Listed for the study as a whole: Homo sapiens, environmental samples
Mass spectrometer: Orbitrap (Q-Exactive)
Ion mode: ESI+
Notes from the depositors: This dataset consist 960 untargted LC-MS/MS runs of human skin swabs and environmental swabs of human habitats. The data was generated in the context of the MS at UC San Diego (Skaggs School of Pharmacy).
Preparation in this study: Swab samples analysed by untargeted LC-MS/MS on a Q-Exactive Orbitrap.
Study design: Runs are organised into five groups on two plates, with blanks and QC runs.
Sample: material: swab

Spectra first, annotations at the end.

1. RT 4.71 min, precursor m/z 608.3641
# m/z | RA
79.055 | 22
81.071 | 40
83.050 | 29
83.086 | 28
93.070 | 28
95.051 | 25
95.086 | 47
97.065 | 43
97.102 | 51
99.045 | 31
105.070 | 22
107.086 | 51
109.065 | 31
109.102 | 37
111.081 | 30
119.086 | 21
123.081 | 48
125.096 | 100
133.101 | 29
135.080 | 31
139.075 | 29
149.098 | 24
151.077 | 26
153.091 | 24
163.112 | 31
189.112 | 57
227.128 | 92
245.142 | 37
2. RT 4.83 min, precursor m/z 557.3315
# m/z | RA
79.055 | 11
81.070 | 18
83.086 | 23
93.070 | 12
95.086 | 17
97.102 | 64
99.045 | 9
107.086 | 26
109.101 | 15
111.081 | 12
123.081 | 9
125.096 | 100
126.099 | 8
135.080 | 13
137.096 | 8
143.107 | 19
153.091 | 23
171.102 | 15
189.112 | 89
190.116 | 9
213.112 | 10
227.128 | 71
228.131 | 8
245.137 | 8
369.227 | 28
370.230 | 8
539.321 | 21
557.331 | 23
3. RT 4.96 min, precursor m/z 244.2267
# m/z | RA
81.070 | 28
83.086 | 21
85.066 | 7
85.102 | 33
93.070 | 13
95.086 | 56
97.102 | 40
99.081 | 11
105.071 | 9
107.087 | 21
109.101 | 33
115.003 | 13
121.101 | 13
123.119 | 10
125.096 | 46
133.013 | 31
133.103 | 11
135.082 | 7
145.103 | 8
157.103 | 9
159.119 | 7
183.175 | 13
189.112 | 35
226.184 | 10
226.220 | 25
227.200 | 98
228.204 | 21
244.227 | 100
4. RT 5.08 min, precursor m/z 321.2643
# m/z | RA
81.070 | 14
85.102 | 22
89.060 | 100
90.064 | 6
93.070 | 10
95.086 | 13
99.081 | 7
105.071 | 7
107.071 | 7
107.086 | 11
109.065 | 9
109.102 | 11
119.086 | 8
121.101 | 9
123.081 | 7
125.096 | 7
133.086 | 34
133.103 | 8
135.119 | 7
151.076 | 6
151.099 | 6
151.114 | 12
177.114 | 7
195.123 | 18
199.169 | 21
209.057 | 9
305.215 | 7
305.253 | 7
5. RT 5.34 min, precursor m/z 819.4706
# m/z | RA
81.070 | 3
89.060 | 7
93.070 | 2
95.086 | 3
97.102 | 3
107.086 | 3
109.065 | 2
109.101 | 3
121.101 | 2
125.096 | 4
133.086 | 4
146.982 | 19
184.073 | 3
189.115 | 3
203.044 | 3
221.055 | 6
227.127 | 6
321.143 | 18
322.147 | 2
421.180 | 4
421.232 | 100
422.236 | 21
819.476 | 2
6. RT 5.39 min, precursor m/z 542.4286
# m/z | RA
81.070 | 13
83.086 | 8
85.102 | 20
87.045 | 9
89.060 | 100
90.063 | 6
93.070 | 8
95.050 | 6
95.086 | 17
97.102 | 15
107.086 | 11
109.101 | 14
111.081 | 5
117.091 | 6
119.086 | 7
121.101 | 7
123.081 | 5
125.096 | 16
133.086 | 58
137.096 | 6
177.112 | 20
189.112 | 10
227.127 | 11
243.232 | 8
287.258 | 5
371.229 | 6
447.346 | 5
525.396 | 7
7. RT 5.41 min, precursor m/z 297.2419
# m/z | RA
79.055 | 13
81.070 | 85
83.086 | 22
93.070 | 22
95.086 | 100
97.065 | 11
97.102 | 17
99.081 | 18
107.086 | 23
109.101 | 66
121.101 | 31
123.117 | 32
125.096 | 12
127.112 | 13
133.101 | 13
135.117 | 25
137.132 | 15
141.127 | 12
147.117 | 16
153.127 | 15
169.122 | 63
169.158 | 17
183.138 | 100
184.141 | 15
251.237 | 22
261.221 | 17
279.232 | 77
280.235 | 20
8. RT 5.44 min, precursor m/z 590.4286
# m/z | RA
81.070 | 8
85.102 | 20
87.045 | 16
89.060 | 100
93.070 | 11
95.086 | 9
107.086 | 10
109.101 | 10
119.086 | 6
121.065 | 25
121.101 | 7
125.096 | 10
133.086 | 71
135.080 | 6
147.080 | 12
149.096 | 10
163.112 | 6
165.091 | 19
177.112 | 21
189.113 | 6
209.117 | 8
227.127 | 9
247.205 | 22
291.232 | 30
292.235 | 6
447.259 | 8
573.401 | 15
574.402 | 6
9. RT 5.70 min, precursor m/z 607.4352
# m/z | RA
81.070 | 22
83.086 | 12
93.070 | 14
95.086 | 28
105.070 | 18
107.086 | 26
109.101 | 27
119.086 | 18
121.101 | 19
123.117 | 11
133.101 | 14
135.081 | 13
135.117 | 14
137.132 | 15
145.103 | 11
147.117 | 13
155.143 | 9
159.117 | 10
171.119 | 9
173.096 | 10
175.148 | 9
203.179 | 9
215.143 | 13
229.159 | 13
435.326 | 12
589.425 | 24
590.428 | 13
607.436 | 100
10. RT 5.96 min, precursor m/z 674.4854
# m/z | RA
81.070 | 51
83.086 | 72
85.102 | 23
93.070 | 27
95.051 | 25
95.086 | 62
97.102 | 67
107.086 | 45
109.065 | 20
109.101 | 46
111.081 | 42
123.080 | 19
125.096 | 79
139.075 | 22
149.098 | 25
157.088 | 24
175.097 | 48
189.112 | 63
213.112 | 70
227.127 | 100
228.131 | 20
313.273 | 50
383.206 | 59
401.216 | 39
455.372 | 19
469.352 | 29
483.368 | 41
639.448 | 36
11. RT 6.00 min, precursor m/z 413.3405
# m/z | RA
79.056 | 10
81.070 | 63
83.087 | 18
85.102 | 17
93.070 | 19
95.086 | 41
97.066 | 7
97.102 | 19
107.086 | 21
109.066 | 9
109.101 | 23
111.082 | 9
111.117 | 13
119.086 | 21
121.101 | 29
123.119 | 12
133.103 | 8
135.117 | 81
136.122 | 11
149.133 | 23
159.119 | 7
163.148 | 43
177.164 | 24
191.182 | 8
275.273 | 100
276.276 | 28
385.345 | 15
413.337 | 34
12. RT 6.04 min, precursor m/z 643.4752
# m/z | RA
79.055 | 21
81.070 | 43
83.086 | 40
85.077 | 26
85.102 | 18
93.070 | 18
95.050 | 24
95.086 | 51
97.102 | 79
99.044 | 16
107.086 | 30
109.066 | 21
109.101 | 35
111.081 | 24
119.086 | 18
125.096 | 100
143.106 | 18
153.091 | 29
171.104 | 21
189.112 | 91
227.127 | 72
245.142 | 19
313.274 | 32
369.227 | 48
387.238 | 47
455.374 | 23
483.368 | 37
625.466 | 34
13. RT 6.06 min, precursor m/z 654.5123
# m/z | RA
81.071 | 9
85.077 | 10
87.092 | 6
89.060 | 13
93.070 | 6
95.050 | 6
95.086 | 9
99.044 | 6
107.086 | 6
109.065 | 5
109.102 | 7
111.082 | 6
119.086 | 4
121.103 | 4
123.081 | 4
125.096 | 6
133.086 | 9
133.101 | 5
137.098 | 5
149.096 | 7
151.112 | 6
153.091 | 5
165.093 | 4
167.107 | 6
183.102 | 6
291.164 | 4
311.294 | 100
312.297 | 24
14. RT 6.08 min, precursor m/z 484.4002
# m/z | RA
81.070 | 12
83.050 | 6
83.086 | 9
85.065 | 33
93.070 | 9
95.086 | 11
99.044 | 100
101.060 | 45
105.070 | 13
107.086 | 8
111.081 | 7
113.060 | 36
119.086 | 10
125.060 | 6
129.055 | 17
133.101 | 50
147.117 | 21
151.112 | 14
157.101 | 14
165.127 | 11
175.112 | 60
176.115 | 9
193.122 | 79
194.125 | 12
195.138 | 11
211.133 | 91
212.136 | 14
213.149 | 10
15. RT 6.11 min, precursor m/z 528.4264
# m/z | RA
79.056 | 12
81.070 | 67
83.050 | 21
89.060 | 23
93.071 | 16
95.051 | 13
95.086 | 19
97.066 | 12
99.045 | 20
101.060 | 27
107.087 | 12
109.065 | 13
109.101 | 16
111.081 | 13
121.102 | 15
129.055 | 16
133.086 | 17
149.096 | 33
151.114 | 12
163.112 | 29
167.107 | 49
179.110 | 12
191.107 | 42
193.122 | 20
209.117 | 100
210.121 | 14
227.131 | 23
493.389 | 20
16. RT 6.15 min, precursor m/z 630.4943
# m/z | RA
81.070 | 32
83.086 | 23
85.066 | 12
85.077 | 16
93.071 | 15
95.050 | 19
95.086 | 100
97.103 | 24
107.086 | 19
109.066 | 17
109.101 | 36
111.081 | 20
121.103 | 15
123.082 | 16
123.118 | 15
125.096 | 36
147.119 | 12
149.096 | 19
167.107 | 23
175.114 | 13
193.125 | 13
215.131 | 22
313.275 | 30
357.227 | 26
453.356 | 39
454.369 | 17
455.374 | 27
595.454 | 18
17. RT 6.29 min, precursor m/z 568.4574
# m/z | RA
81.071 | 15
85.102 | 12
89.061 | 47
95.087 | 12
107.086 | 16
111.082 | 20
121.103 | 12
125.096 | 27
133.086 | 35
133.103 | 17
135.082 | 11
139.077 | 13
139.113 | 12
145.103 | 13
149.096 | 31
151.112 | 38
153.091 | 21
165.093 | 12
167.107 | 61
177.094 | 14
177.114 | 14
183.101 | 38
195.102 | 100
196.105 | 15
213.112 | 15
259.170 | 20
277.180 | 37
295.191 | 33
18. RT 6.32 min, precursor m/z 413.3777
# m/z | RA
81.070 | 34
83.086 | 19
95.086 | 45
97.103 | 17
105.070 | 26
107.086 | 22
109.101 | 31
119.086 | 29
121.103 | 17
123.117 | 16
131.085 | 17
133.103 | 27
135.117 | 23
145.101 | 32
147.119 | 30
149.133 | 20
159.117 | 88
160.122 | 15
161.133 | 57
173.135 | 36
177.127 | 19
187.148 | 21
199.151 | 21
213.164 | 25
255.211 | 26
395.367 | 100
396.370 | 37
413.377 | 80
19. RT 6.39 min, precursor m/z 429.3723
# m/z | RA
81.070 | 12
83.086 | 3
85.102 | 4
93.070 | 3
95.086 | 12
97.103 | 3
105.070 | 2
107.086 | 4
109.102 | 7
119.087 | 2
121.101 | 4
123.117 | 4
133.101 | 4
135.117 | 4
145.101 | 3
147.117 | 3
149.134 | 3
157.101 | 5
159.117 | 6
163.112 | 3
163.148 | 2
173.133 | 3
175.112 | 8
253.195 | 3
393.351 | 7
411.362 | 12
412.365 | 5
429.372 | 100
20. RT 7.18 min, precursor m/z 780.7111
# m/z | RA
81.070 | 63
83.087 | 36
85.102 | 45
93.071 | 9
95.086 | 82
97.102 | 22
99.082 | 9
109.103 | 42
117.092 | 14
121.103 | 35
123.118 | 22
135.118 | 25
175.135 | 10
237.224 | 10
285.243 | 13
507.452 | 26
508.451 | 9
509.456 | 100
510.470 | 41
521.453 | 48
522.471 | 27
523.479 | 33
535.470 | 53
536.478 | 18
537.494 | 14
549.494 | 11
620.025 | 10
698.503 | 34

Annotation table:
1 (608.3641): Composition C29H54NO12+; not identified further.
2 (557.3315): Fragments: 227.128 C12H19O4+, 189.112 C9H17O4+. The ion is best explained as C29H49O10+.
3 (244.2267): Composition C14H30NO2+; not identified further.
4 (321.2643): Ion C17H37O5+, likely [M+H]+ of C17H36O5; structure open. Likely class: Organooxygen compounds.
Candidates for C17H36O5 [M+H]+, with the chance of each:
  2-[2-[2-(2-nonoxyethoxy)ethoxy]ethoxy]ethanol, CCCCCCCCCOCCOCCOCCOCCO, p=0.19
  other, p=0.81
5 (819.4706): Composition C36H78NaO14P2+; not identified further. Likely class: Organic phosphoric acids and derivatives.
6 (542.4286): Ion C27H60NO9+, likely [M+NH4]+ of C27H56O9; structure open. Likely class: Organooxygen compounds.
Candidates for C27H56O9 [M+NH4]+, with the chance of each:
  CCCCCCCCCCCOCCOCCOCCOCCOCCOCCOCCOCCO, p=0.52
  other, p=0.48
7 (297.2419): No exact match. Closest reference: FA 18:2 ([M+H-H2O]+ 263.2369), shifted by +34.0055 (+H2O2). That gives C18H33O3+. The scaffold is a hypothesis.
8 (590.4286): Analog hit: Nonoxynol-9 | CCCCCCCCCc1ccc(OCCOCCOCCOCCOCCOCCOCCOCCOCCO)cc1 | [M+NH4]+ | delta -44.0262 | -C2H4O. Ion C31H60NO9+, neutral C31H56O9. Treat the relationship as a lead only.
9 (607.4352): Tentative composition C39H59O5+. This ion alone may not settle the call.
10 (674.4854): Fragments: 227.127 C12H19O4+, 213.112 C11H17O4+, 97.102 C7H13+, 83.086 C6H11+. Composition C36H68NO10+; not identified further. Likely class: Glycerolipids. Estimated probability 1.00.
11 (413.3405): Composition C28H45O2+; not identified further.
12 (643.4752): Assigned ions: 387.238 C20H35O7+, 369.227 C20H33O6+, 227.127 C12H19O4+, 189.112 C9H17O4+, 97.102 C7H13+, 95.086 C7H11+. Ion C36H67O9+, likely [M+H]+ of C36H66O9; structure open. Estimated probability 0.95.
13 (654.5123): Peaks explained: 311.294 C20H39O2+, 81.071 C6H9+. Ion C34H72NO10+, likely [M+NH4]+ of C34H68O10; structure open. Estimated probability 0.97.
Candidates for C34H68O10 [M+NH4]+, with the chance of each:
  CCCCCCCCCCCCCCCCCC(=O)OCCOCCOCCOCCOCCOCCOCCOCCO, p=0.49
  other, p=0.51
14 (484.4002): Ion C28H54NO5+, likely [M+NH4]+ of C28H50O5; structure open.
15 (528.4264): Composition C30H58NO6+; not identified further.
16 (630.4943): Composition C35H68NO8+; not identified further.
17 (568.4574): Ion C33H62NO6+, likely [M+NH4]+ of C33H58O6; structure open.
18 (413.3777): Assigned ions: 395.367 C29H47+, 159.117 C12H15+. Composition C29H49O+; not identified further. Likely class: Steroids and steroid derivatives. Estimated probability 1.00.
19 (429.3723): Composition C29H49O2+; not identified further. Likely class: Steroids and steroid derivatives.
20 (780.7111): Fragment formulas: 509.456 C32H61O4+, 95.086 C7H11+, 81.070 C6H9+. Level 3: TG 45:1 | C48H90O6 | [M+NH4]+. Only the total of carbons and double bonds is known.
